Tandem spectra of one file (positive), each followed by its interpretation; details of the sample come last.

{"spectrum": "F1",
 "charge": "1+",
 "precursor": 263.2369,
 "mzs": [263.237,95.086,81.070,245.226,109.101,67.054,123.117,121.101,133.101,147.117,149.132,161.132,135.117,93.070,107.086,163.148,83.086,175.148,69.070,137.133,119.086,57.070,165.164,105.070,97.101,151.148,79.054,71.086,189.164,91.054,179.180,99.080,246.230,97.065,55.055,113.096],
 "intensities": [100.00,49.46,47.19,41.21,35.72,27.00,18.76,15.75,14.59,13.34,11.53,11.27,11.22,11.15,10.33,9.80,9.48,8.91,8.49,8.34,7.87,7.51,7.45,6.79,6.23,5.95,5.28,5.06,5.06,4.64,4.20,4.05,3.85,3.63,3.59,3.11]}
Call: Composition C18H31O+; not identified further. Class: Fatty Acyls. tR 481 s.
Assigned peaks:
- 55.055 = C4H7+
- 57.070 = C4H9+
- 67.054 = C5H7+ (loss of C13H24O)
- 69.070 = C5H9+ (loss of C13H22O)
- 71.086 = C5H11+ (loss of C13H20O)
- 79.054 = C6H7+ (loss of C12H24O)
- 81.070 = C6H9+ (loss of C12H22O)
- 83.086 = C6H11+ (loss of C12H20O)
- 91.054 = C7H7+ (loss of C11H24O)
- 93.070 = C7H9+ (loss of C11H22O)
- 95.086 = C7H11+ (loss of C11H20O)
- 97.065 = C6H9O+ (loss of C12H22)
- 97.101 = C7H13+ (loss of C11H18O)
- 99.080 = C6H11O+ (loss of C12H20)
- 105.070 = C8H9+ (loss of C10H22O)
- 107.086 = C8H11+ (loss of C10H20O)
- 109.101 = C8H13+ (loss of C10H18O)
- 113.096 = C7H13O+ (loss of C11H18)
- 119.086 = C9H11+ (loss of C9H20O)
- 121.101 = C9H13+ (loss of C9H18O)
- 123.117 = C9H15+ (loss of C9H16O)
- 133.101 = C10H13+ (loss of C8H18O)
- 135.117 = C10H15+ (loss of C8H16O)
- 137.133 = C10H17+ (loss of C8H14O)
- 147.117 = C11H15+ (loss of C7H16O)
- 149.132 = C11H17+ (loss of C7H14O)
- 151.148 = C11H19+ (loss of C7H12O)
- 161.132 = C12H17+ (loss of C6H14O)
- 163.148 = C12H19+ (loss of C6H12O)
- 165.164 = C12H21+ (loss of C6H10O)
- 175.148 = C13H19+ (loss of C5H12O)
- 179.180 = C13H23+ (loss of C5H8O)
- 189.164 = C14H21+ (loss of C4H10O)
- 245.226 = C18H29+ (loss of H2O)
- 263.237 = precursor

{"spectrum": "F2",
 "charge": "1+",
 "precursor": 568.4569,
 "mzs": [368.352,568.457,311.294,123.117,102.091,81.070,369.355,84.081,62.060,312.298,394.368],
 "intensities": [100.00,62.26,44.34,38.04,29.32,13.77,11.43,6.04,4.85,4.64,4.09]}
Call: Composition C33H62NO6+; not identified further. tR 482 s.
Assigned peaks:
- 62.060 = C2H8NO+
- 81.070 = C6H9+
- 84.081 = C5H10N+
- 102.091 = C5H12NO+
- 123.117 = C9H15+
- 311.294 = C20H39O2+
- 368.352 = C23H46NO2+
- 394.368 = C25H48NO2+ (loss of C8H14O4)
- 568.457 = precursor

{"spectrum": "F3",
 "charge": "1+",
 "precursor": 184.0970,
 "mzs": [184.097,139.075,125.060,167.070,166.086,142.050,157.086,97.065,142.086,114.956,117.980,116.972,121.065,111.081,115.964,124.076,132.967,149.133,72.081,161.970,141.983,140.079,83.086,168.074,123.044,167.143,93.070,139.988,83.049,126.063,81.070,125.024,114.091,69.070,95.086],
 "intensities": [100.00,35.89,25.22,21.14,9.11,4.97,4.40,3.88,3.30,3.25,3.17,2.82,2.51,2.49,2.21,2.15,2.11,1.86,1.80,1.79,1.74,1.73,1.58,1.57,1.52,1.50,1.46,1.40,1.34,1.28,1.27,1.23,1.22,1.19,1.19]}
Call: Ion C9H14NO3+, likely [M+H]+ of C9H13NO3; structure open. tR 483 s.
Candidates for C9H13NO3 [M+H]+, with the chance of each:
- 3-Aipta, CC(=O)C1=C(O)C(C(C)C)NC1=O (0.15)
- something else (0.85)
Assigned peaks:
- 72.081 = C4H10N+ (loss of C5H4O3)
- 83.086 = C6H11+ (loss of C3H3NO3)
- 93.070 = C7H9+ (loss of C2H5NO3)
- 97.065 = C6H9O+ (loss of C3H5NO2)
- 111.081 = C7H11O+ (loss of C2H3NO2)
- 121.065 = C8H9O+ (loss of CH5NO2)
- 123.044 = C7H7O2+ (loss of C2H7NO)
- 124.076 = C7H10NO+ (loss of C2H4O2)
- 125.060 = C7H9O2+ (loss of C2H5NO)
- 139.075 = C8H11O2+ (loss of CH3NO)
- 142.050 = C6H8NO3+ (loss of C3H6)
- 142.086 = C7H12NO2+ (loss of C2H2O)
- 157.086 = C8H13O3+ (loss of HCN)
- 166.086 = C9H12NO2+ (loss of H2O)
- 167.070 = C9H11O3+ (loss of NH3)
- 184.097 = precursor

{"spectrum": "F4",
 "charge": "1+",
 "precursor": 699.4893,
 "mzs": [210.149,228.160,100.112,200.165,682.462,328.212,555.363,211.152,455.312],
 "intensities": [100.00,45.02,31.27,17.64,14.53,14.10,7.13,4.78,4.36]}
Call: [M+NH4]+, C36H63N3O9, CC(CC)C1C(=O)OC(C(C)C)C(=O)N(C)C(C(C)CC)C(=O)OC(C(C)C)C(=O)N(C)C(C(C)CC)C(=O)OC(C(C)C)C(=O)N1C, Enniatin A [level 2] Regioisomers cannot be ruled out by MS2. tR 486 s.
Assigned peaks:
- 100.112 = C6H14N+
- 200.165 = C11H22NO2+
- 210.149 = C12H20NO2+
- 228.160 = C12H22NO3+
- 328.212 = C17H30NO5+
- 455.312 = C24H43N2O6+
- 555.363 = C29H51N2O8+ (loss of C7H16N2O)
- 682.462 = C36H64N3O9+ (loss of NH3)

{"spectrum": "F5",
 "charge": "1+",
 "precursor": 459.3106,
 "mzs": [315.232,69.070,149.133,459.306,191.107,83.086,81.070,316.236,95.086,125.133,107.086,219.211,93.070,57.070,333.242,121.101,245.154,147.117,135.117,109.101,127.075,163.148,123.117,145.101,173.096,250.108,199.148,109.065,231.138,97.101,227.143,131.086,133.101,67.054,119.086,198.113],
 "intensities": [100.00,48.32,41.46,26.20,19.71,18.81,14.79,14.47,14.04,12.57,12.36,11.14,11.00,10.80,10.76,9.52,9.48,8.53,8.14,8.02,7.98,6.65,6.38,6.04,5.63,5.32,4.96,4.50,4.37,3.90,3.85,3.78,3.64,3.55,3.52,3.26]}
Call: Composition C28H43O5+; not identified further. Class: Prenol lipids. tR 486 s.
Assigned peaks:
- 57.070 = C4H9+
- 69.070 = C5H9+
- 81.070 = C6H9+
- 83.086 = C6H11+
- 93.070 = C7H9+
- 95.086 = C7H11+
- 107.086 = C8H11+
- 109.065 = C7H9O+
- 109.101 = C8H13+
- 121.101 = C9H13+
- 123.117 = C9H15+
- 125.133 = C9H17+
- 127.075 = C7H11O2+
- 135.117 = C10H15+
- 145.101 = C11H13+
- 147.117 = C11H15+
- 149.133 = C11H17+
- 163.148 = C12H19+
- 173.096 = C12H13O+
- 191.107 = C12H15O2+
- 199.148 = C15H19+
- 219.211 = C16H27+
- 231.138 = C15H19O2+
- 245.154 = C16H21O2+
- 315.232 = C21H31O2+ (loss of C7H12O3)
- 333.242 = C21H33O3+ (loss of C7H10O2)
- 459.306 = precursor

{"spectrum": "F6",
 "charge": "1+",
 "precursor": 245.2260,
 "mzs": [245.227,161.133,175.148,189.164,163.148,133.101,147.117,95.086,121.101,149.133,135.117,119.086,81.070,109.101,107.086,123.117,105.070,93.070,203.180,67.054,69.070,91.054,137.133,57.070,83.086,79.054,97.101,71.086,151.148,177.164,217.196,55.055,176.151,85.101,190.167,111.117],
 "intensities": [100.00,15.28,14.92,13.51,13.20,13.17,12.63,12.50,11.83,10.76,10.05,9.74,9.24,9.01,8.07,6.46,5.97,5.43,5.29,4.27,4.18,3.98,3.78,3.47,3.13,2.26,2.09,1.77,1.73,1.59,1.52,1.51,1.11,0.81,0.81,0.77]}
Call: Composition C18H29+; not identified further. May be an in-source fragment. tR 486 s.
Assigned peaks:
- 55.055 = C4H7+ (loss of C14H22)
- 57.070 = C4H9+ (loss of C14H20)
- 67.054 = C5H7+ (loss of C13H22)
- 69.070 = C5H9+ (loss of C13H20)
- 71.086 = C5H11+ (loss of C13H18)
- 79.054 = C6H7+ (loss of C12H22)
- 81.070 = C6H9+ (loss of C12H20)
- 83.086 = C6H11+ (loss of C12H18)
- 85.101 = C6H13+ (loss of C12H16)
- 91.054 = C7H7+ (loss of C11H22)
- 93.070 = C7H9+ (loss of C11H20)
- 95.086 = C7H11+ (loss of C11H18)
- 97.101 = C7H13+ (loss of C11H16)
- 105.070 = C8H9+ (loss of C10H20)
- 107.086 = C8H11+ (loss of C10H18)
- 109.101 = C8H13+ (loss of C10H16)
- 111.117 = C8H15+ (loss of C10H14)
- 119.086 = C9H11+ (loss of C9H18)
- 121.101 = C9H13+ (loss of C9H16)
- 123.117 = C9H15+ (loss of C9H14)
- 133.101 = C10H13+ (loss of C8H16)
- 135.117 = C10H15+ (loss of C8H14)
- 137.133 = C10H17+ (loss of C8H12)
- 147.117 = C11H15+ (loss of C7H14)
- 149.133 = C11H17+ (loss of C7H12)
- 151.148 = C11H19+ (loss of C7H10)
- 161.133 = C12H17+ (loss of C6H12)
- 163.148 = C12H19+ (loss of C6H10)
- 175.148 = C13H19+ (loss of C5H10)
- 177.164 = C13H21+ (loss of C5H8)
- 189.164 = C14H21+ (loss of C4H8)
- 203.180 = C15H23+ (loss of C3H6)
- 217.196 = C16H25+ (loss of C2H4)
- 245.227 = precursor

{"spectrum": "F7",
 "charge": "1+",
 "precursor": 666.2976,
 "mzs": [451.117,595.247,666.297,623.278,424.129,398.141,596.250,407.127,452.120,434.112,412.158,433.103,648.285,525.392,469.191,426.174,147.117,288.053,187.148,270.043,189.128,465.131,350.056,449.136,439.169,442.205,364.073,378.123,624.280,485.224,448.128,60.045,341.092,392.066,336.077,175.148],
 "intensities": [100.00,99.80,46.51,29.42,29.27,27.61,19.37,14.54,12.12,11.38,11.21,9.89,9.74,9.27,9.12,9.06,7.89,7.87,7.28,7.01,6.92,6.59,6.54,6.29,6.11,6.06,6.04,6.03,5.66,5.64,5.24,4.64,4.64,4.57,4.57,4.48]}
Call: Formula only (level 4): C29H38F3N9O6, [M+H]+. tR 487 s.
Assigned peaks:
- 60.045 = C2H6NO+
- 147.117 = C11H15+
- 187.148 = C14H19+
- 392.066 = C13H8F2N9O4+
- 407.127 = C17H17F2N6O4+
- 434.112 = C16H14F2N9O4+
- 448.128 = C17H16F2N9O4+
- 623.278 = C27H36F3N9O5+•
- 648.285 = C29H37F3N9O5+ (loss of H2O)
- 666.297 = precursor

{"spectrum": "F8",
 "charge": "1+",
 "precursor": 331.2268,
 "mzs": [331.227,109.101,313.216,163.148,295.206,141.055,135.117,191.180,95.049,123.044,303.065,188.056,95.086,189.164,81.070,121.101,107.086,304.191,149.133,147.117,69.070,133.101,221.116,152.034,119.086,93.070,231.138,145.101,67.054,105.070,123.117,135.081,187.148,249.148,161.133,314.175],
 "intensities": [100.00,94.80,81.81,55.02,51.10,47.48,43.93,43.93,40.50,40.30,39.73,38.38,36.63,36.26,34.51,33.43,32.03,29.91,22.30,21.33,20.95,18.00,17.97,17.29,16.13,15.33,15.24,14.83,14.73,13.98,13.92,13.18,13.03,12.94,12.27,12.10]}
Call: Composition C21H31O3+; not identified further. Class: Prenol lipids. tR 487 s.
Assigned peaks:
- 67.054 = C5H7+
- 69.070 = C5H9+
- 81.070 = C6H9+
- 93.070 = C7H9+
- 95.049 = C6H7O+
- 95.086 = C7H11+
- 105.070 = C8H9+
- 107.086 = C8H11+
- 109.101 = C8H13+
- 119.086 = C9H11+
- 121.101 = C9H13+
- 123.044 = C7H7O2+
- 123.117 = C9H15+
- 133.101 = C10H13+ (loss of C11H18O3)
- 135.081 = C9H11O+ (loss of C12H20O2)
- 135.117 = C10H15+ (loss of C11H16O3)
- 141.055 = C7H9O3+ (loss of C14H22)
- 145.101 = C11H13+ (loss of C10H18O3)
- 147.117 = C11H15+ (loss of C10H16O3)
- 149.133 = C11H17+ (loss of C10H14O3)
- 161.133 = C12H17+ (loss of C9H14O3)
- 163.148 = C12H19+ (loss of C9H12O3)
- 187.148 = C14H19+ (loss of C7H12O3)
- 189.164 = C14H21+ (loss of C7H10O3)
- 191.180 = C14H23+ (loss of C7H8O3)
- 221.116 = C13H17O3+ (loss of C8H14)
- 231.138 = C15H19O2+ (loss of C6H12O)
- 249.148 = C15H21O3+ (loss of C6H10)
- 295.206 = C21H27O+ (loss of 2 H2O)
- 313.216 = C21H29O2+ (loss of H2O)
- 331.227 = precursor

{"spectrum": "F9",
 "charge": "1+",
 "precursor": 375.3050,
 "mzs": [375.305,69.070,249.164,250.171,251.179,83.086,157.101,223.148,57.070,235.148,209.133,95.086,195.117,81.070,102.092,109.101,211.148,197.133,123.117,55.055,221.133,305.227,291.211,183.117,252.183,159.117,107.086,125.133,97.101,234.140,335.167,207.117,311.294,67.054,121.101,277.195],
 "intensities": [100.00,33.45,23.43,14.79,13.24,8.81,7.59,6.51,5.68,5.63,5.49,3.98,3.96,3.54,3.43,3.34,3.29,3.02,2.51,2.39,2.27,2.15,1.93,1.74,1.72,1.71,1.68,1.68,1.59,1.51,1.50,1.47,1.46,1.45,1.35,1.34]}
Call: Composition C28H39+; not identified further. tR 488 s.
Assigned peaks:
- 55.055 = C4H7+
- 57.070 = C4H9+
- 67.054 = C5H7+
- 69.070 = C5H9+
- 81.070 = C6H9+
- 83.086 = C6H11+
- 95.086 = C7H11+
- 97.101 = C7H13+
- 107.086 = C8H11+
- 109.101 = C8H13+
- 121.101 = C9H13+
- 123.117 = C9H15+
- 125.133 = C9H17+
- 157.101 = C12H13+
- 159.117 = C12H15+
- 183.117 = C14H15+ (loss of C14H24)
- 195.117 = C15H15+ (loss of C13H24)
- 197.133 = C15H17+ (loss of C13H22)
- 207.117 = C16H15+ (loss of C12H24)
- 209.133 = C16H17+ (loss of C12H22)
- 211.148 = C16H19+ (loss of C12H20)
- 221.133 = C17H17+ (loss of C11H22)
- 223.148 = C17H19+ (loss of C11H20)
- 235.148 = C18H19+ (loss of C10H20)
- 249.164 = C19H21+ (loss of C9H18)
- 250.171 = C19H22+•
- 251.179 = C19H23+ (loss of C9H16)
- 291.211 = C22H27+ (loss of C6H12)
- 305.227 = C23H29+ (loss of C5H10)
- 375.305 = precursor

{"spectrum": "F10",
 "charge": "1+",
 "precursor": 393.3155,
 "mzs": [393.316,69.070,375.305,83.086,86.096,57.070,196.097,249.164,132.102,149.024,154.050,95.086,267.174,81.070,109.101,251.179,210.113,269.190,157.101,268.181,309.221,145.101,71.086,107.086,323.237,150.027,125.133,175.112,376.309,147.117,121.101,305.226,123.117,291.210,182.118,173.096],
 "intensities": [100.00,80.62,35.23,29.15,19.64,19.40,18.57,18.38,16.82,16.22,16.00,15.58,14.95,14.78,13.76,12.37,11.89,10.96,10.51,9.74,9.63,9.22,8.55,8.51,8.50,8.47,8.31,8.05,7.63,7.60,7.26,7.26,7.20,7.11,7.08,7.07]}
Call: Level 4: C28H41O+. tR 488 s.
Assigned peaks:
- 57.070 = C4H9+
- 69.070 = C5H9+
- 71.086 = C5H11+
- 81.070 = C6H9+
- 83.086 = C6H11+
- 95.086 = C7H11+
- 107.086 = C8H11+
- 109.101 = C8H13+
- 121.101 = C9H13+
- 123.117 = C9H15+
- 125.133 = C9H17+
- 145.101 = C11H13+
- 147.117 = C11H15+
- 157.101 = C12H13+
- 173.096 = C12H13O+
- 175.112 = C12H15O+
- 249.164 = C19H21+ (loss of C9H20O)
- 251.179 = C19H23+ (loss of C9H18O)
- 267.174 = C19H23O+ (loss of C9H18)
- 268.181 = C19H24O+•
- 269.190 = C19H25O+ (loss of C9H16)
- 291.210 = C22H27+ (loss of C6H14O)
- 305.226 = C23H29+ (loss of C5H12O)
- 309.221 = C22H29O+ (loss of C6H12)
- 323.237 = C23H31O+ (loss of C5H10)
- 375.305 = C28H39+ (loss of H2O)
- 393.316 = precursor

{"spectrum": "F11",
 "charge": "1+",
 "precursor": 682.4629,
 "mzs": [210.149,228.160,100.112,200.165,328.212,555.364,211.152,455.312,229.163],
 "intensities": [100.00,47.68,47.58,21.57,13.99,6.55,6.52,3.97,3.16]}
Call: Level 2: Enniatin A | C36H63N3O9 | [M+H]+ | CCC(C)C1C(=O)OC(C(C)C)C(=O)N(C)C(C(C)CC)C(=O)OC(C(C)C)C(=O)N(C)C(C(C)CC)C(=O)OC(C(C)C)C(=O)N1C No standard was run, so an isomer is possible. tR 489 s.
Assigned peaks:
- 100.112 = C6H14N+
- 200.165 = C11H22NO2+
- 210.149 = C12H20NO2+
- 228.160 = C12H22NO3+
- 328.212 = C17H30NO5+
- 455.312 = C24H43N2O6+
- 555.364 = C29H51N2O8+ (loss of C7H13NO)

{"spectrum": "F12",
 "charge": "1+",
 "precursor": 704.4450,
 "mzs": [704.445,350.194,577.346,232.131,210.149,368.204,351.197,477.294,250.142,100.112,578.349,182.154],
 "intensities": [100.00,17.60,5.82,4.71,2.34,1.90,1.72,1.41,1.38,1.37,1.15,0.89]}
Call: Enniatin A, C36H63N3O9, [M+Na]+, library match (level 2). SMILES CCC(C)C1C(=O)OC(C(C)C)C(=O)N(C)C(C(C)CC)C(=O)OC(C(C)C)C(=O)N(C)C(C(C)CC)C(=O)OC(C(C)C)C(=O)N1C Isomers are not excluded. Class: Organic acids and derivatives > Peptidomimetics. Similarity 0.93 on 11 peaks. tR 489 s.
Assigned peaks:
- 100.112 = C6H14N+
- 182.154 = C11H20NO+
- 210.149 = C12H20NO2+
- 232.131 = C12H19NNaO2+
- 250.142 = C12H21NNaO3+
- 350.194 = C17H29NNaO5+
- 477.294 = C24H42N2NaO6+
- 577.346 = C29H50N2NaO8+ (loss of C7H13NO)
- 704.445 = precursor

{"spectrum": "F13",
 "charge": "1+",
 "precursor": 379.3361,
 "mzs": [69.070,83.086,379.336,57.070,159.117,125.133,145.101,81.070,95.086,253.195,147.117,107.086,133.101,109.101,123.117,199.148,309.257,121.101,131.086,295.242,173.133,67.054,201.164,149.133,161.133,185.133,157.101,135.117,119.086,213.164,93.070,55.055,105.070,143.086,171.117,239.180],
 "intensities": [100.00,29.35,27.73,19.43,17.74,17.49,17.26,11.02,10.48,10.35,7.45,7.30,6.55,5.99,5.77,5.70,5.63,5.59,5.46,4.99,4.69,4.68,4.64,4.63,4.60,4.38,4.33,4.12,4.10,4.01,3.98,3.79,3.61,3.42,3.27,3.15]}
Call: Composition C28H43+; not identified further. Class: Steroids and steroid derivatives. tR 489 s.
Candidates, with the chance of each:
- Ergosterol, CC(C)C(C)C=CC(C)C1CCC2C3=CC=C4CC(O)CCC4(C)C3CCC21C as [M+H-H2O]+ (0.26)
- CC(C)C(C)C=CC(C)C1CCC2C3C(O)C=C4CC(O)CCC4(C)C3CCC12C as [M+H-2H2O]+ (0.08)
- CC1=C(C=CC2=CCCC3(C)C2CCC3C(C)C=CC(C)C(C)C)CC(O)CC1 as [M+H-H2O]+ (0.04)
- ergosta-7,22-diene-3beta,6beta-diol, CC(C)C(C)C=CC(C)C1CCC2C3=CC(O)C4CC(O)CCC4(C)C3CCC21C as [M+H-2H2O]+ (0.03)
- something else (0.59)
Assigned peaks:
- 57.070 = C4H9+
- 67.054 = C5H7+
- 69.070 = C5H9+
- 81.070 = C6H9+
- 83.086 = C6H11+
- 95.086 = C7H11+
- 107.086 = C8H11+
- 109.101 = C8H13+
- 119.086 = C9H11+
- 121.101 = C9H13+
- 123.117 = C9H15+
- 125.133 = C9H17+
- 131.086 = C10H11+
- 133.101 = C10H13+
- 135.117 = C10H15+
- 145.101 = C11H13+
- 147.117 = C11H15+
- 149.133 = C11H17+
- 157.101 = C12H13+
- 159.117 = C12H15+
- 161.133 = C12H17+
- 173.133 = C13H17+
- 185.133 = C14H17+ (loss of C14H26)
- 199.148 = C15H19+ (loss of C13H24)
- 201.164 = C15H21+ (loss of C13H22)
- 213.164 = C16H21+ (loss of C12H22)
- 253.195 = C19H25+ (loss of C9H18)
- 295.242 = C22H31+ (loss of C6H12)
- 309.257 = C23H33+ (loss of C5H10)
- 379.336 = precursor

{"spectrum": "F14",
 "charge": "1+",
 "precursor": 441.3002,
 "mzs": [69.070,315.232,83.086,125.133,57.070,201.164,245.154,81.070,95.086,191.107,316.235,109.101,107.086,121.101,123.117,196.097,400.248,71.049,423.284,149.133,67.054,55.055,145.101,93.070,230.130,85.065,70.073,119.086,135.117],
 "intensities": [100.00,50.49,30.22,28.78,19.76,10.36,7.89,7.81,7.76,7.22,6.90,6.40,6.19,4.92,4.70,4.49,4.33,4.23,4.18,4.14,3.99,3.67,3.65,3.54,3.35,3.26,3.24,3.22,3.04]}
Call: Best ion formula, uncertain: C28H41O4+. tR 489 s.
Assigned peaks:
- 57.070 = C4H9+
- 69.070 = C5H9+
- 71.049 = C4H7O+
- 81.070 = C6H9+
- 83.086 = C6H11+
- 95.086 = C7H11+
- 107.086 = C8H11+
- 109.101 = C8H13+
- 121.101 = C9H13+
- 123.117 = C9H15+
- 125.133 = C9H17+
- 149.133 = C11H17+
- 191.107 = C12H15O2+
- 201.164 = C15H21+
- 245.154 = C16H21O2+ (loss of C12H20O2)
- 315.232 = C21H31O2+ (loss of C7H10O2)

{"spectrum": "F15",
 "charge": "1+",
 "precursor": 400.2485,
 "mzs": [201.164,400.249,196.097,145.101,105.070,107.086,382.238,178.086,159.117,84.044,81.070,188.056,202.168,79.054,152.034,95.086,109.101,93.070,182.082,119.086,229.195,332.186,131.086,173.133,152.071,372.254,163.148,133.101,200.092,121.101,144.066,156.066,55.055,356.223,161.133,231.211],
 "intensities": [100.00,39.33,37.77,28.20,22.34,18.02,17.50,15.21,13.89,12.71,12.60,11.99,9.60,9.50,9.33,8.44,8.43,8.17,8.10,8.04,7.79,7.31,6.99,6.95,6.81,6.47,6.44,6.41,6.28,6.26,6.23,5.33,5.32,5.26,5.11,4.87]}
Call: C24H33NO4, [M+H]+: Altersetin or an isomer (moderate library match). CC=CC=CC1C=CC2CC(C)CCC2C1(C)C(O)=C1C(=O)C(C(C)O)N=C1O Alternative with the same formula: CC=CC=CC1C=CC2CC(C)CCC2C1(C)C(=O)c1c(O)[nH]c(C(C)O)c1O. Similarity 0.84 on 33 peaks. tR 489 s.
Assigned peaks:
- 79.054 = C6H7+
- 81.070 = C6H9+
- 84.044 = C4H6NO+
- 93.070 = C7H9+
- 95.086 = C7H11+
- 105.070 = C8H9+
- 107.086 = C8H11+
- 109.101 = C8H13+
- 119.086 = C9H11+
- 121.101 = C9H13+
- 131.086 = C10H11+
- 133.101 = C10H13+
- 145.101 = C11H13+
- 152.034 = C7H6NO3+
- 152.071 = C8H10NO2+
- 156.066 = C7H10NO3+
- 159.117 = C12H15+
- 161.133 = C12H17+
- 163.148 = C12H19+
- 173.133 = C13H17+
- 178.086 = C10H12NO2+
- 182.082 = C9H12NO3+
- 196.097 = C10H14NO3+
- 201.164 = C15H21+ (loss of C9H13NO4)
- 332.186 = C19H26NO4+ (loss of C5H8)
- 382.238 = C24H32NO3+ (loss of H2O)
- 400.249 = precursor

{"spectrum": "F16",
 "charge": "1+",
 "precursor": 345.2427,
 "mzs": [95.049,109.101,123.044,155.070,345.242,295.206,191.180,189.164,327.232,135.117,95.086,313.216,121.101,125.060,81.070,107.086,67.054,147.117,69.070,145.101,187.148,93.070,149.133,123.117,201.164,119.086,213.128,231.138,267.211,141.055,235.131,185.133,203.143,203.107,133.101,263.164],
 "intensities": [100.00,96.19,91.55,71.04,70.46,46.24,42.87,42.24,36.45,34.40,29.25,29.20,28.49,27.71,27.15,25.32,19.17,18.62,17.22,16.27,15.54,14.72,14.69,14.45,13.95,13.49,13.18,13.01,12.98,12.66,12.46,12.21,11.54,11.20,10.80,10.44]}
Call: Composition C22H33O3+; not identified further. Class: Prenol lipids. tR 489 s.
Assigned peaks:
- 67.054 = C5H7+
- 69.070 = C5H9+
- 81.070 = C6H9+
- 93.070 = C7H9+
- 95.049 = C6H7O+
- 95.086 = C7H11+
- 107.086 = C8H11+
- 109.101 = C8H13+
- 119.086 = C9H11+
- 121.101 = C9H13+
- 123.044 = C7H7O2+
- 123.117 = C9H15+
- 125.060 = C7H9O2+
- 133.101 = C10H13+
- 135.117 = C10H15+
- 141.055 = C7H9O3+
- 145.101 = C11H13+
- 147.117 = C11H15+ (loss of C11H18O3)
- 149.133 = C11H17+ (loss of C11H16O3)
- 155.070 = C8H11O3+ (loss of C14H22)
- 185.133 = C14H17+ (loss of C8H16O3)
- 187.148 = C14H19+ (loss of C8H14O3)
- 189.164 = C14H21+ (loss of C8H12O3)
- 191.180 = C14H23+ (loss of C8H10O3)
- 201.164 = C15H21+ (loss of C7H12O3)
- 203.107 = C13H15O2+ (loss of C9H18O)
- 203.143 = C14H19O+ (loss of C8H14O2)
- 213.128 = C15H17O+ (loss of C7H16O2)
- 231.138 = C15H19O2+ (loss of C7H14O)
- 263.164 = C16H23O3+ (loss of C6H10)
- 267.211 = C20H27+ (loss of C2H6O3)
- 295.206 = C21H27O+ (loss of CH6O2)
- 313.216 = C21H29O2+ (loss of CH4O)
- 327.232 = C22H31O2+ (loss of H2O)
- 345.242 = precursor

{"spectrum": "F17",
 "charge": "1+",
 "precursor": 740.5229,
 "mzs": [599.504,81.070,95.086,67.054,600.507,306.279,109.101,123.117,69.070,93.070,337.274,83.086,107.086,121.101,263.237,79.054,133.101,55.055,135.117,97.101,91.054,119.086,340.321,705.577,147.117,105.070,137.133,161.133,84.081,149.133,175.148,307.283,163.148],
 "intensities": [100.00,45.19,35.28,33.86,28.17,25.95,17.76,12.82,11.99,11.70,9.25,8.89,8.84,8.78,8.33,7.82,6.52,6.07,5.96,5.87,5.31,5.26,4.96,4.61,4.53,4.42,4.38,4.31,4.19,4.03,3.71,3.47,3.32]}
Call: [M+H]+ of PE 36:4, C41H74NO8P (rule-based lipid annotation). Sum composition; the individual chains are not resolved. tR 490 s.
Assigned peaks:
- 55.055 = C4H7+
- 67.054 = C5H7+
- 69.070 = C5H9+
- 79.054 = C6H7+
- 81.070 = C6H9+
- 83.086 = C6H11+
- 84.081 = C5H10N+
- 91.054 = C7H7+
- 93.070 = C7H9+
- 95.086 = C7H11+
- 97.101 = C7H13+
- 105.070 = C8H9+
- 107.086 = C8H11+
- 109.101 = C8H13+
- 119.086 = C9H11+
- 121.101 = C9H13+
- 123.117 = C9H15+
- 133.101 = C10H13+
- 135.117 = C10H15+
- 137.133 = C10H17+
- 147.117 = C11H15+
- 149.133 = C11H17+
- 161.133 = C12H17+
- 263.237 = C18H31O+
- 306.279 = C20H36NO+
- 337.274 = C21H37O3+
- 340.321 = C21H42NO2+
- 599.504 = C39H67O4+ (loss of C2H8NO4P)

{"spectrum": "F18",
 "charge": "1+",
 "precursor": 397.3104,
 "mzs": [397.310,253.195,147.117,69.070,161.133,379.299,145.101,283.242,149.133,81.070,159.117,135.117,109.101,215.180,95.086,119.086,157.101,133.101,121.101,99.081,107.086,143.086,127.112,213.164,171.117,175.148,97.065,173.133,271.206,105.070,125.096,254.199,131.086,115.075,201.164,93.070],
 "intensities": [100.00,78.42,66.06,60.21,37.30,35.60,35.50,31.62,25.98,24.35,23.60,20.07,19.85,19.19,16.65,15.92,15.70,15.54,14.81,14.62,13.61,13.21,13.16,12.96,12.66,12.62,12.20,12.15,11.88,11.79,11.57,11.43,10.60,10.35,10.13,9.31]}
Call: Composition C27H41O2+; not identified further. tR 491 s.
Assigned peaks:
- 69.070 = C5H9+
- 81.070 = C6H9+
- 93.070 = C7H9+
- 95.086 = C7H11+
- 97.065 = C6H9O+
- 99.081 = C6H11O+
- 105.070 = C8H9+
- 107.086 = C8H11+
- 109.101 = C8H13+
- 115.075 = C6H11O2+
- 119.086 = C9H11+
- 121.101 = C9H13+
- 125.096 = C8H13O+
- 127.112 = C8H15O+
- 131.086 = C10H11+
- 133.101 = C10H13+
- 135.117 = C10H15+
- 143.086 = C11H11+
- 145.101 = C11H13+
- 147.117 = C11H15+
- 149.133 = C11H17+
- 157.101 = C12H13+
- 159.117 = C12H15+
- 161.133 = C12H17+
- 171.117 = C13H15+
- 173.133 = C13H17+
- 175.148 = C13H19+
- 201.164 = C15H21+ (loss of C12H20O2)
- 213.164 = C16H21+ (loss of C11H20O2)
- 215.180 = C16H23+ (loss of C11H18O2)
- 253.195 = C19H25+ (loss of C8H16O2)
- 271.206 = C19H27O+ (loss of C8H14O)
- 283.242 = C21H31+ (loss of C6H10O2)
- 379.299 = C27H39O+ (loss of H2O)
- 397.310 = precursor

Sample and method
Organism or sample type: Alternaria
Instrument: Q Exactive
Study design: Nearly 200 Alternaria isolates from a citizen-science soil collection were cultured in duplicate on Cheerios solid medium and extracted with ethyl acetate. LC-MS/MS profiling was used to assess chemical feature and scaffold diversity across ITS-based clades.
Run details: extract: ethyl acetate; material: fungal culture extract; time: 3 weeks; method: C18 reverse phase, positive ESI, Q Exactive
Study: Chemical and Genetic Fungal Diversity
